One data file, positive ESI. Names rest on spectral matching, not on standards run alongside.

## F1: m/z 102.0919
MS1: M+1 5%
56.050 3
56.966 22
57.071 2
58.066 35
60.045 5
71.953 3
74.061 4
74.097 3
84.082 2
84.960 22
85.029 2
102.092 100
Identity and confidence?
Composition C5H12NO+; not identified further. (p = 0.91). Observed at 0.8 min. Energy setting: 60.
Peak assignments: 56.050 = C3H6N+ (C2H6O lost); 57.071 = C4H9+ (CH3NO lost); 58.066 = C3H8N+ (C2H4O lost); 60.045 = C2H6NO+ (C3H6 lost); 74.061 = C3H8NO+ (C2H4 lost); 74.097 = C4H12N+ (CO lost); 84.082 = C5H10N+ (H2O lost); 102.092 = C5H12NO+ (precursor)

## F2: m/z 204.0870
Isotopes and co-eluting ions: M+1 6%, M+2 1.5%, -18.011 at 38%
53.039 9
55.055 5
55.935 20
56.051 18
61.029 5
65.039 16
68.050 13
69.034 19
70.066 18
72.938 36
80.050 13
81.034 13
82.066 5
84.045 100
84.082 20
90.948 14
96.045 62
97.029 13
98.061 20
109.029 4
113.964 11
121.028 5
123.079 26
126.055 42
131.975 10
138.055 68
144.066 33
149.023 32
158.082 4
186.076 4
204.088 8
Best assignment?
Composition C8H14NO5+; not identified further. (p = 1.00). Observed at 1.7 min. Energy setting: 60.
Peak assignments: 53.039 = C4H5+ (C4H9NO5 lost); 55.055 = C4H7+ (C4H7NO5 lost); 56.051 = C3H6N+ (C5H8O5 lost); 61.029 = C2H5O2+ (C6H9NO3 lost); 65.039 = C5H5+ (C3H9NO5 lost); 68.050 = C4H6N+ (C4H8O5 lost); 69.034 = C4H5O+ (C4H9NO4 lost); 70.066 = C4H8N+ (C4H6O5 lost); 80.050 = C5H6N+ (C3H8O5 lost); 81.034 = C5H5O+ (C3H9NO4 lost); 82.066 = C5H8N+ (C3H6O5 lost); 84.045 = C4H6NO+ (C4H8O4 lost); 84.082 = C5H10N+ (C3H4O5 lost); 96.045 = C5H6NO+ (C3H8O4 lost); 97.029 = C5H5O2+ (C3H9NO3 lost); 98.061 = C5H8NO+ (C3H6O4 lost); 109.029 = C6H5O2+ (C2H9NO3 lost); 121.028 = C7H5O2+ (CH9NO3 lost); 126.055 = C6H8NO2+ (C2H6O3 lost); 138.055 = C7H8NO2+ (CH6O3 lost); 144.066 = C6H10NO3+ (C2H4O2 lost); 158.082 = C7H12NO3+ (CH2O2 lost); 204.088 = C8H14NO5+ (precursor)

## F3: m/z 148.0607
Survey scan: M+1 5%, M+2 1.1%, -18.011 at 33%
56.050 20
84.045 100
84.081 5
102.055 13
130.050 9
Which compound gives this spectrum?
C5H9NO4, seen as [M+H]+. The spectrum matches glutamic acid, NC(CCC(=O)O)C(=O)O (MSI level 2). Class: Carboxylic acids and derivatives. Observed at 1.5 min. Energy setting: 60.
Peak assignments: 56.050 = C3H6N+ (C2H4O4 lost); 84.045 = C4H6NO+ (CH2O2 + H2O lost); 102.055 = C4H8NO2+ (CH2O2 lost); 130.050 = C5H8NO3+ (H2O lost)

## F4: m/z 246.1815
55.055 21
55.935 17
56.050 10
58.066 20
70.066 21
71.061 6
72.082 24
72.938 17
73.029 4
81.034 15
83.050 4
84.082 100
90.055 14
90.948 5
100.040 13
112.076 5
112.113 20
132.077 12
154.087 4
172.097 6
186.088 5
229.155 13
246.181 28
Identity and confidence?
C11H24N3O3+; most likely C11H23N3O3 as [M+H]+. No structure assigned. (p = 0.92). Observed at 1.7 min. Energy setting: 60.
Chance of each structure for C11H23N3O3 [M+H]+: N8-succinylspermidine, NCCCNCCCCNC(=O)CCC(=O)O 37%; not listed 63%
Peak assignments: 55.055 = C4H7+ (C7H17N3O3 lost); 56.050 = C3H6N+ (C8H18N2O3 lost); 58.066 = C3H8N+ (C8H16N2O3 lost); 70.066 = C4H8N+ (C7H16N2O3 lost); 71.061 = C3H7N2+ (C8H17NO3 lost); 72.082 = C4H10N+ (C7H14N2O3 lost); 73.029 = C3H5O2+ (C8H19N3O lost); 81.034 = C5H5O+ (C6H19N3O2 lost); 83.050 = C5H7O+ (C6H17N3O2 lost); 84.082 = C5H10N+ (C6H14N2O3 lost); 90.055 = C3H8NO2+ (C8H16N2O lost); 100.040 = C4H6NO2+ (C7H18N2O lost); 112.076 = C6H10NO+ (C5H14N2O2 lost); 112.113 = C7H14N+ (C4H10N2O3 lost); 132.077 = C4H10N3O2+ (C7H14O lost); 154.087 = C8H12NO2+ (C3H12N2O lost); 172.097 = C8H14NO3+ (C3H10N2 lost); 229.155 = C11H21N2O3+ (NH3 lost); 246.181 = C11H24N3O3+ (precursor)

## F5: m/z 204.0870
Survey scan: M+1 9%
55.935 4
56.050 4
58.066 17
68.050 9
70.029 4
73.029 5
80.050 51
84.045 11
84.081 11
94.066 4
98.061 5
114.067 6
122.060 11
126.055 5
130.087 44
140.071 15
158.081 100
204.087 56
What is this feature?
C8H14NO5+; most likely C8H13NO5 as [M+H]+. No structure assigned. (p = 0.91). Observed at 1.3 min. Energy setting: 60.
Peak assignments: 56.050 = C3H6N+ (C5H8O5 lost); 58.066 = C3H8N+ (C5H6O5 lost); 68.050 = C4H6N+ (C4H8O5 lost); 70.029 = C3H4NO+ (C5H10O4 lost); 73.029 = C3H5O2+ (C5H9NO3 lost); 80.050 = C5H6N+ (C3H8O5 lost); 84.045 = C4H6NO+ (C4H8O4 lost); 84.081 = C5H10N+ (C3H4O5 lost); 94.066 = C6H8N+ (C2H6O5 lost); 98.061 = C5H8NO+ (C3H6O4 lost); 122.060 = C7H8NO+ (CH6O4 lost); 126.055 = C6H8NO2+ (C2H6O3 lost); 130.087 = C6H12NO2+ (C2H2O3 lost); 140.071 = C7H10NO2+ (CH2O2 + H2O lost); 158.081 = C7H12NO3+ (CH2O2 lost); 204.087 = C8H14NO5+ (precursor)

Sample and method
Species: Rattus norvegicus
Acquired on: Thermo Q Exactive Orbitrap
Health: healthy control
Material: feces
Treatment: normal saline (control)
This injection: chromatography: Reversed phase; ACQUITY UPLC HSS T3 (100 x 2.1mm, 1.8um); duration: 2 weeks; concentration: 0.90%
Data set: Bashaga Mongolian medicine anti-liver based on ' intestinal flora-tryptophan metabolism-liver axis ' Study on the mechanism of fiber action
Accession: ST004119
